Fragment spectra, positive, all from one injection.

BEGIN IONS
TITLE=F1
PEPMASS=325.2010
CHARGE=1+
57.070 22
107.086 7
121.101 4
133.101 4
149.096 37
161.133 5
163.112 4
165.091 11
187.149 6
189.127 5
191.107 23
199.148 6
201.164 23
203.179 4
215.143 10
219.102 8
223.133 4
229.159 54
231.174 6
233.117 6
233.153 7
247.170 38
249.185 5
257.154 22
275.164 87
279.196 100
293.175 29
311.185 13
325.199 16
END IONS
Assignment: The ion is C18H29O5+. Estimated probability 1.00. Retention 20.1 min.
Peak assignments: 57.070 C4H9+ | 107.086 C8H11+ | 121.101 C9H13+ | 133.101 C10H13+ | 149.096 C10H13O+ | 161.133 C12H17+ | 163.112 C11H15O+ | 165.091 C10H13O2+ | 187.149 C14H19+ | 189.127 C13H17O+ | 191.107 C12H15O2+ | 199.148 C15H19+ | 201.164 C15H21+ | 203.179 C15H23+ | 215.143 C15H19O+ | 223.133 C13H19O3+ | 229.159 C16H21O+ loss of C2H8O4 | 231.174 C16H23O+ loss of C2H6O4 | 233.153 C15H21O2+ loss of C3H8O3 | 247.170 C16H23O2+ loss of C2H6O3 | 249.185 C16H25O2+ loss of C2H4O3 | 257.154 C17H21O2+ loss of CH8O3 | 275.164 C17H23O3+ loss of CH6O2 | 279.196 C17H27O3+ loss of CH2O2 | 293.175 C17H25O4+ loss of CH4O | 311.185 C17H27O5+ loss of CH2 | 325.199 C18H29O5+ precursor

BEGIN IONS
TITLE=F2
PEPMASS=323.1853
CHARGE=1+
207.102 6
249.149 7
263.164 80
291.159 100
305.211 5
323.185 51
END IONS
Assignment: C18H27O5+; most likely C18H26O5 as [M+H]+. No structure assigned. Estimated probability 0.96. Retention 20.5 min.
Peak assignments: 207.102 C12H15O3+ | 249.149 C15H21O3+ loss of C3H6O2 | 263.164 C16H23O3+ loss of C2H4O2 | 291.159 C17H23O4+ loss of CH4O | 323.185 C18H27O5+ precursor

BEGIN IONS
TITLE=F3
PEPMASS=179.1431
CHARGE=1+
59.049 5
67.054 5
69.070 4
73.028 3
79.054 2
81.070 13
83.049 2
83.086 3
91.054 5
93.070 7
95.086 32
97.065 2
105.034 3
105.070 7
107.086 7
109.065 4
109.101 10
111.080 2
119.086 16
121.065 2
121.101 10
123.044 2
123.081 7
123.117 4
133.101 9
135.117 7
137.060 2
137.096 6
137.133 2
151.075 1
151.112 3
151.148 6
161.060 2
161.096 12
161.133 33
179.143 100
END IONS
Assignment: The ion is C12H19O+. Estimated probability 1.00. Retention 20.1 min.
Peak assignments: 59.049 C3H7O+ | 67.054 C5H7+ | 69.070 C5H9+ | 79.054 C6H7+ | 81.070 C6H9+ loss of C6H10O | 83.049 C5H7O+ loss of C7H12 | 83.086 C6H11+ loss of C6H8O | 91.054 C7H7+ loss of C5H12O | 93.070 C7H9+ loss of C5H10O | 95.086 C7H11+ loss of C5H8O | 97.065 C6H9O+ loss of C6H10 | 105.070 C8H9+ loss of C4H10O | 107.086 C8H11+ loss of C4H8O | 109.065 C7H9O+ loss of C5H10 | 109.101 C8H13+ loss of C4H6O | 111.080 C7H11O+ loss of C5H8 | 119.086 C9H11+ loss of C3H8O | 121.065 C8H9O+ loss of C4H10 | 121.101 C9H13+ loss of C3H6O | 123.081 C8H11O+ loss of C4H8 | 123.117 C9H15+ loss of C3H4O | 133.101 C10H13+ loss of C2H6O | 135.117 C10H15+ loss of C2H4O | 137.096 C9H13O+ loss of C3H6 | 137.133 C10H17+ loss of C2H2O | 151.112 C10H15O+ loss of C2H4 | 151.148 C11H19+ loss of CO | 161.133 C12H17+ loss of H2O | 179.143 C12H19O+ precursor

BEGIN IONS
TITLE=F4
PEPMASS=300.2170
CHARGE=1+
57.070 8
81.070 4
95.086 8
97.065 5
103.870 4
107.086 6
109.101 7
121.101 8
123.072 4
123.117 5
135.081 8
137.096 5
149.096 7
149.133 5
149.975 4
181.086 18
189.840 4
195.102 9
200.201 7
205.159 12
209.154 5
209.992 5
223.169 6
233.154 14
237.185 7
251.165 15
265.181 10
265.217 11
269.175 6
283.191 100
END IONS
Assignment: The ion is C16H30NO4+. Estimated probability 1.00. Retention 20.1 min.
Peak assignments: 57.070 C4H9+ | 81.070 C6H9+ | 95.086 C7H11+ | 97.065 C6H9O+ | 107.086 C8H11+ | 109.101 C8H13+ | 121.101 C9H13+ | 123.117 C9H15+ | 135.081 C9H11O+ | 137.096 C9H13O+ | 149.096 C10H13O+ | 149.133 C11H17+ | 200.201 C12H26NO+ | 205.159 C14H21O+ loss of C2H9NO3 | 209.154 C13H21O2+ loss of C3H9NO2 | 223.169 C14H23O2+ loss of C2H7NO2 | 233.154 C15H21O2+ loss of CH9NO2 | 237.185 C15H25O2+ loss of CH5NO2 | 251.165 C15H23O3+ loss of CH7NO | 265.181 C16H25O3+ loss of H2O + NH3 | 269.175 C15H25O4+ loss of CH5N | 283.191 C16H27O4+ loss of NH3

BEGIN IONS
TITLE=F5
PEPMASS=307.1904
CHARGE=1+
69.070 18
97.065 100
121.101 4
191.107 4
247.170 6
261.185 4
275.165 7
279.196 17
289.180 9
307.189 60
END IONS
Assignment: The ion is C18H27O4+. Estimated probability 0.99. Retention 20.2 min.
Peak assignments: 69.070 C5H9+ | 97.065 C6H9O+ | 121.101 C9H13+ | 191.107 C12H15O2+ | 247.170 C16H23O2+ loss of C2H4O2 | 261.185 C17H25O2+ loss of CH2O2 | 275.165 C17H23O3+ loss of CH4O | 279.196 C17H27O3+ loss of CO | 289.180 C18H25O3+ loss of H2O | 307.189 C18H27O4+ precursor

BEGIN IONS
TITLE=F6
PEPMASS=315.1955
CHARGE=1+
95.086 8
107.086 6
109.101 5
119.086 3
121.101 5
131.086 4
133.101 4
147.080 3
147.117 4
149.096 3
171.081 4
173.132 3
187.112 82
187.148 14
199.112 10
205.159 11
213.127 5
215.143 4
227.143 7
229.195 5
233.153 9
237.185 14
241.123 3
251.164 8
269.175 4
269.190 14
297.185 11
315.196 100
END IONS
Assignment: The ion is C20H27O3+. Class: Prenol lipids. Estimated probability 1.00. Retention 20.5 min.
Peak assignments: 95.086 C7H11+ | 107.086 C8H11+ | 109.101 C8H13+ | 119.086 C9H11+ | 121.101 C9H13+ | 131.086 C10H11+ | 133.101 C10H13+ | 147.080 C10H11O+ | 147.117 C11H15+ | 149.096 C10H13O+ | 171.081 C12H11O+ | 173.132 C13H17+ | 187.112 C13H15O+ | 187.148 C14H19+ | 199.112 C14H15O+ | 205.159 C14H21O+ | 213.127 C15H17O+ | 215.143 C15H19O+ | 227.143 C16H19O+ loss of C4H8O2 | 229.195 C17H25+ loss of C3H2O3 | 233.153 C15H21O2+ loss of C5H6O | 241.123 C16H17O2+ loss of C4H10O | 251.164 C15H23O3+ loss of C5H4 | 269.190 C19H25O+ loss of CH2O2 | 297.185 C20H25O2+ loss of H2O | 315.196 C20H27O3+ precursor

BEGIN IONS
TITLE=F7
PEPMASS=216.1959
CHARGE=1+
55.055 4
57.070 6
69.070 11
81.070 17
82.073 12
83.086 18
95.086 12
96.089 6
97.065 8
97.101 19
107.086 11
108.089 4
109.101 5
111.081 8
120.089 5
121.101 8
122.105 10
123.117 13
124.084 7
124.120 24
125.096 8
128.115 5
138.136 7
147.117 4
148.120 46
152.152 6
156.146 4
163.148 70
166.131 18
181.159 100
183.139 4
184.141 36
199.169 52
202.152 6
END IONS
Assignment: C12H26NO2+; most likely C12H22O2 as [M+NH4]+. No structure assigned. Class: Lactones. Estimated probability 0.99. Retention 20.5 min.
Peak assignments: 55.055 C4H7+ | 57.070 C4H9+ | 69.070 C5H9+ | 81.070 C6H9+ | 83.086 C6H11+ | 95.086 C7H11+ | 97.065 C6H9O+ | 97.101 C7H13+ | 107.086 C8H11+ | 109.101 C8H13+ | 111.081 C7H11O+ | 121.101 C9H13+ loss of C3H13NO2 | 123.117 C9H15+ loss of C3H11NO2 | 163.148 C12H19+ loss of 2 H2O + NH3 | 181.159 C12H21O+ loss of H2O + NH3 | 199.169 C12H23O2+ loss of NH3

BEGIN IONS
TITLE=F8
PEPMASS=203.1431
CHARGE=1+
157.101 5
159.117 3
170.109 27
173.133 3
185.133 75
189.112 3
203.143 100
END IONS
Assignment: The ion is C14H19O+. Estimated probability 1.00. Retention 20.2 min.
Peak assignments: 157.101 C12H13+ loss of C2H6O | 159.117 C12H15+ loss of C2H4O | 170.109 C13H14+• | 173.133 C13H17+ loss of CH2O | 185.133 C14H17+ loss of H2O | 203.143 C14H19O+ precursor

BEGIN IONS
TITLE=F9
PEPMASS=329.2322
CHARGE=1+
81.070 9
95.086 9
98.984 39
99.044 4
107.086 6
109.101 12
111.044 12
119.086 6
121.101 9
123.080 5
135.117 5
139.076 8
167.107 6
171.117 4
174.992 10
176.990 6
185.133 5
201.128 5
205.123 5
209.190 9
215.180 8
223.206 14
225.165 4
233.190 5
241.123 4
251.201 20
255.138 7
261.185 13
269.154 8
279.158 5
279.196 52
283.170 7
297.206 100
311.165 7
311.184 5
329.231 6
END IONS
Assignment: The ion is C18H33O5+. Estimated probability 0.92. Retention 20.2 min.
Peak assignments: 81.070 C6H9+ | 95.086 C7H11+ | 99.044 C5H7O2+ | 107.086 C8H11+ | 109.101 C8H13+ | 111.044 C6H7O2+ | 119.086 C9H11+ | 121.101 C9H13+ | 123.080 C8H11O+ | 135.117 C10H15+ | 139.076 C8H11O2+ | 167.107 C10H15O2+ | 171.117 C13H15+ | 209.190 C14H25O+ | 215.180 C16H23+ | 223.206 C15H27O+ | 225.165 C17H21+ | 233.190 C16H25O+ loss of C2H8O4 | 251.201 C16H27O2+ loss of C2H6O3 | 261.185 C17H25O2+ loss of CH8O3 | 279.196 C17H27O3+ loss of CH6O2 | 297.206 C17H29O4+ loss of CH4O | 329.231 C18H33O5+ precursor

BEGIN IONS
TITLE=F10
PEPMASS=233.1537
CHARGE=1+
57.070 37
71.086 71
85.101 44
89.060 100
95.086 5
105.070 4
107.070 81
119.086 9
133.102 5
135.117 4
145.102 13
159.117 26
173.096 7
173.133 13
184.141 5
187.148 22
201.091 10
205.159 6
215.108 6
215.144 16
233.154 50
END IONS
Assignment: The ion is C15H21O2+. Estimated probability 1.00. Retention 20.0 min.
Peak assignments: 57.070 C4H9+ | 71.086 C5H11+ | 85.101 C6H13+ | 95.086 C7H11+ | 105.070 C8H9+ | 119.086 C9H11+ | 133.102 C10H13+ | 135.117 C10H15+ loss of C5H6O2 | 145.102 C11H13+ loss of C4H8O2 | 159.117 C12H15+ loss of C3H6O2 | 173.096 C12H13O+ loss of C3H8O | 173.133 C13H17+ loss of C2H4O2 | 187.148 C14H19+ loss of CH2O2 | 205.159 C14H21O+ loss of CO | 215.144 C15H19O+ loss of H2O | 233.154 C15H21O2+ precursor

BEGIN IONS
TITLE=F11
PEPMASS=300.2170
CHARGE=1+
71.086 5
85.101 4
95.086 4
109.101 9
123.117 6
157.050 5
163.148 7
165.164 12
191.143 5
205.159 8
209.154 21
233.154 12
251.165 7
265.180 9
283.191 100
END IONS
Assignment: The ion is C16H30NO4+. Estimated probability 1.00. Retention 20.5 min.
Peak assignments: 71.086 C5H11+ | 85.101 C6H13+ | 95.086 C7H11+ | 109.101 C8H13+ | 123.117 C9H15+ | 157.050 C7H9O4+ | 163.148 C12H19+ | 165.164 C12H21+ | 191.143 C13H19O+ | 205.159 C14H21O+ loss of C2H9NO3 | 209.154 C13H21O2+ loss of C3H9NO2 | 233.154 C15H21O2+ loss of CH9NO2 | 251.165 C15H23O3+ loss of CH7NO | 265.180 C16H25O3+ loss of H2O + NH3 | 283.191 C16H27O4+ loss of NH3

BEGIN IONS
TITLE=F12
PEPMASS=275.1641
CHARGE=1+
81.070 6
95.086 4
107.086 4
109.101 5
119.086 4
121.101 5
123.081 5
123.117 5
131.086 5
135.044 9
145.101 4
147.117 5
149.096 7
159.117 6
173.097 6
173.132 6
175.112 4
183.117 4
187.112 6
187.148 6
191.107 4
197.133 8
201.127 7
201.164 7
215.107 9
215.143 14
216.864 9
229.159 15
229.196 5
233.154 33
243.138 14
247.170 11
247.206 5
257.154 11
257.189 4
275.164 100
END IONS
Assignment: The ion is C17H23O3+. Estimated probability 1.00. Retention 20.1 min.
Peak assignments: 81.070 C6H9+ | 95.086 C7H11+ | 107.086 C8H11+ | 109.101 C8H13+ | 119.086 C9H11+ | 121.101 C9H13+ | 123.081 C8H11O+ | 123.117 C9H15+ | 131.086 C10H11+ | 135.044 C8H7O2+ | 145.101 C11H13+ | 147.117 C11H15+ | 149.096 C10H13O+ | 159.117 C12H15+ | 173.097 C12H13O+ | 173.132 C13H17+ | 175.112 C12H15O+ | 183.117 C14H15+ loss of C3H8O3 | 187.112 C13H15O+ loss of C4H8O2 | 187.148 C14H19+ loss of C3H4O3 | 191.107 C12H15O2+ loss of C5H8O | 197.133 C15H17+ loss of C2H6O3 | 201.127 C14H17O+ loss of C3H6O2 | 201.164 C15H21+ loss of C2H2O3 | 215.107 C14H15O2+ loss of C3H8O | 215.143 C15H19O+ loss of C2H4O2 | 229.159 C16H21O+ loss of CH2O2 | 233.154 C15H21O2+ loss of C2H2O | 243.138 C16H19O2+ loss of CH4O | 247.170 C16H23O2+ loss of CO | 257.154 C17H21O2+ loss of H2O | 275.164 C17H23O3+ precursor

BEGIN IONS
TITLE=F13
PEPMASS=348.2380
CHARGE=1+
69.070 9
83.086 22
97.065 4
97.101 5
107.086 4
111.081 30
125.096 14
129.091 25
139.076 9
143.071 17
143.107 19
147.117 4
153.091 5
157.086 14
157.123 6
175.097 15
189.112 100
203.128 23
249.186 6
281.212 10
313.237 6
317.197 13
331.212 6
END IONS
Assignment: C17H34NO6+; most likely C17H30O6 as [M+NH4]+. No structure assigned. Estimated probability 0.71. Retention 20.5 min.
Peak assignments: 69.070 C5H9+ | 83.086 C6H11+ | 97.065 C6H9O+ | 97.101 C7H13+ | 107.086 C8H11+ | 111.081 C7H11O+ | 125.096 C8H13O+ | 129.091 C7H13O2+ | 139.076 C8H11O2+ | 143.071 C7H11O3+ | 143.107 C8H15O2+ | 147.117 C11H15+ | 153.091 C9H13O2+ | 157.086 C8H13O3+ | 157.123 C9H17O2+ | 175.097 C8H15O4+ | 189.112 C9H17O4+ | 203.128 C10H19O4+ | 249.186 C16H25O2+ loss of CH9NO4 | 317.197 C16H29O6+ loss of CH5N | 331.212 C17H31O6+ loss of NH3

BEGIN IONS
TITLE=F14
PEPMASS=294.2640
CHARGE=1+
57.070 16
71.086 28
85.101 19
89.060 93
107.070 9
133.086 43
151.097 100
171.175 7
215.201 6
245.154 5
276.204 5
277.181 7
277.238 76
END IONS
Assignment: C15H36NO4+; most likely C15H32O4 as [M+NH4]+. No structure assigned. Class: Organooxygen compounds. Estimated probability 0.97. Retention 20.0 min.
Peak assignments: 57.070 C4H9+ | 71.086 C5H11+ | 85.101 C6H13+ | 107.070 C4H11O3+ | 151.097 C6H15O4+ | 215.201 C13H27O2+ loss of C2H9NO2 | 277.238 C15H33O4+ loss of NH3
Chance of each structure for C15H32O4 [M+NH4]+: 2-[2-(2-nonoxyethoxy)ethoxy]ethanol, CCCCCCCCCOCCOCCOCCO, p=0.43 | 2-[2-[2-(6-methyloctoxy)ethoxy]ethoxy]ethanol, CCC(C)CCCCCOCCOCCOCCO, p=0.03 | other, p=0.54

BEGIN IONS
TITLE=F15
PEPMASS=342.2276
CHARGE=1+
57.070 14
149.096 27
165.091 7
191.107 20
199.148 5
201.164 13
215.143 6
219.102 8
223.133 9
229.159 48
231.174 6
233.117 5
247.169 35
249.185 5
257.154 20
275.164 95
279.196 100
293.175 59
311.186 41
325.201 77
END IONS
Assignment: C18H32NO5+; most likely C18H28O5 as [M+NH4]+. No structure assigned. Estimated probability 0.99. Retention 20.0 min.
Peak assignments: 57.070 C4H9+ | 149.096 C10H13O+ | 165.091 C10H13O2+ | 199.148 C15H19+ | 201.164 C15H21+ | 215.143 C15H19O+ | 223.133 C13H19O3+ | 229.159 C16H21O+ | 231.174 C16H23O+ | 247.169 C16H23O2+ loss of C2H9NO3 | 249.185 C16H25O2+ loss of C2H7NO3 | 257.154 C17H21O2+ loss of CH11NO3 | 275.164 C17H23O3+ loss of CH9NO2 | 279.196 C17H27O3+ loss of CH5NO2 | 293.175 C17H25O4+ loss of CH7NO | 311.186 C17H27O5+ loss of CH5N | 325.201 C18H29O5+ loss of NH3

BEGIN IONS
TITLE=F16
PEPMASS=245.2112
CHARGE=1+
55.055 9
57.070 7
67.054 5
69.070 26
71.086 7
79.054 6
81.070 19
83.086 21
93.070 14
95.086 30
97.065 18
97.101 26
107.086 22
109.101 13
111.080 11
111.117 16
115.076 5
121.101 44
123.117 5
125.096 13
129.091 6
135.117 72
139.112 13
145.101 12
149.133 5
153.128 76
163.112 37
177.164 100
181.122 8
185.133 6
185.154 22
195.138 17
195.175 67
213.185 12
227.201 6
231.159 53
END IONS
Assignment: C14H29O3+; most likely C14H28O3 as [M+H]+. No structure assigned. Estimated probability 0.99. Retention 20.3 min.
Peak assignments: 55.055 C4H7+ | 57.070 C4H9+ | 67.054 C5H7+ | 69.070 C5H9+ | 71.086 C5H11+ | 79.054 C6H7+ | 81.070 C6H9+ | 83.086 C6H11+ | 93.070 C7H9+ | 95.086 C7H11+ | 97.065 C6H9O+ | 97.101 C7H13+ | 107.086 C8H11+ | 109.101 C8H13+ | 111.080 C7H11O+ | 111.117 C8H15+ | 115.076 C6H11O2+ | 121.101 C9H13+ | 123.117 C9H15+ | 125.096 C8H13O+ | 129.091 C7H13O2+ | 149.133 C11H17+ loss of C3H12O3 | 177.164 C13H21+ loss of CH8O3 | 185.154 C11H21O2+ loss of C3H8O | 195.175 C13H23O+ loss of CH6O2 | 213.185 C13H25O2+ loss of CH4O | 227.201 C14H27O2+ loss of H2O

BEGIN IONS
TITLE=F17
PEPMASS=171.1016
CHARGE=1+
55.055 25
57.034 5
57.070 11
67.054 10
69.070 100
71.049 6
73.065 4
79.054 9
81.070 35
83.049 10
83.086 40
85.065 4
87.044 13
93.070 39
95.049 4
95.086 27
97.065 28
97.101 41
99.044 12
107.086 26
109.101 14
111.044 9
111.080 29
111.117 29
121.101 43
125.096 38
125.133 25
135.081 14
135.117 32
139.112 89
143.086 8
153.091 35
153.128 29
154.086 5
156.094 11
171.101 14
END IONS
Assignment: Level 3: related to the [M+H]+ ion of Allyl hexanoate, C=CCOC(=O)CCCCC, with +O -H2 (+13.9793 Da). Likely C9H14O3, observed as [M+H]+. The scaffold is a hypothesis. Retention 20.4 min.
Peak assignments: 55.055 C4H7+ | 57.034 C3H5O+ | 57.070 C4H9+ | 67.054 C5H7+ | 69.070 C5H9+ | 71.049 C4H7O+ | 73.065 C4H9O+ loss of C5H6O2 | 79.054 C6H7+ loss of C3H8O3 | 81.070 C6H9+ loss of C3H6O3 | 83.049 C5H7O+ loss of C4H8O2 | 83.086 C6H11+ loss of C3H4O3 | 85.065 C5H9O+ loss of C4H6O2 | 87.044 C4H7O2+ loss of C5H8O | 93.070 C7H9+ loss of C2H6O3 | 95.049 C6H7O+ loss of C3H8O2 | 95.086 C7H11+ loss of C2H4O3 | 97.065 C6H9O+ loss of C3H6O2 | 97.101 C7H13+ loss of C2H2O3 | 99.044 C5H7O2+ loss of C4H8O | 111.044 C6H7O2+ loss of C3H8O | 111.080 C7H11O+ loss of C2H4O2 | 125.096 C8H13O+ loss of CH2O2 | 135.081 C9H11O+ loss of 2 H2O | 153.091 C9H13O2+ loss of H2O | 171.101 C9H15O3+ precursor

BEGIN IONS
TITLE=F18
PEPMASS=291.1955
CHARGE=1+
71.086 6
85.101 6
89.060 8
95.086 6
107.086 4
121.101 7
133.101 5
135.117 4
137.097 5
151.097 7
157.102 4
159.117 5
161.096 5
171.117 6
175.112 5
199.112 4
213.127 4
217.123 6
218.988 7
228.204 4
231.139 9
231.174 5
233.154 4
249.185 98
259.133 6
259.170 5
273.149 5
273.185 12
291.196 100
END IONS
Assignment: The ion is C18H27O3+. Estimated probability 1.00. Retention 20.5 min.
Peak assignments: 71.086 C5H11+ | 85.101 C6H13+ | 95.086 C7H11+ | 107.086 C8H11+ | 121.101 C9H13+ | 133.101 C10H13+ | 135.117 C10H15+ | 137.097 C9H13O+ | 157.102 C12H13+ | 159.117 C12H15+ | 161.096 C11H13O+ | 171.117 C13H15+ | 175.112 C12H15O+ | 213.127 C15H17O+ loss of C3H10O2 | 217.123 C14H17O2+ loss of C4H10O | 231.139 C15H19O2+ loss of C3H8O | 231.174 C16H23O+ loss of C2H4O2 | 233.154 C15H21O2+ loss of C3H6O | 249.185 C16H25O2+ loss of C2H2O | 259.170 C17H23O2+ loss of CH4O | 273.185 C18H25O2+ loss of H2O | 291.196 C18H27O3+ precursor

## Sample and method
Listed for the study as a whole: Synechococcus, environmental samples
Instrument: Q Exactive HF
Preparation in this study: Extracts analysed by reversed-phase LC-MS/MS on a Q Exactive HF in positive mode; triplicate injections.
Material: marine dissolved organic matter
Method: positive mode LC-MS/MS, Q Exactive HF
Dataset: DOM Interlab-LCMS 2021 - Lab24
MassIVE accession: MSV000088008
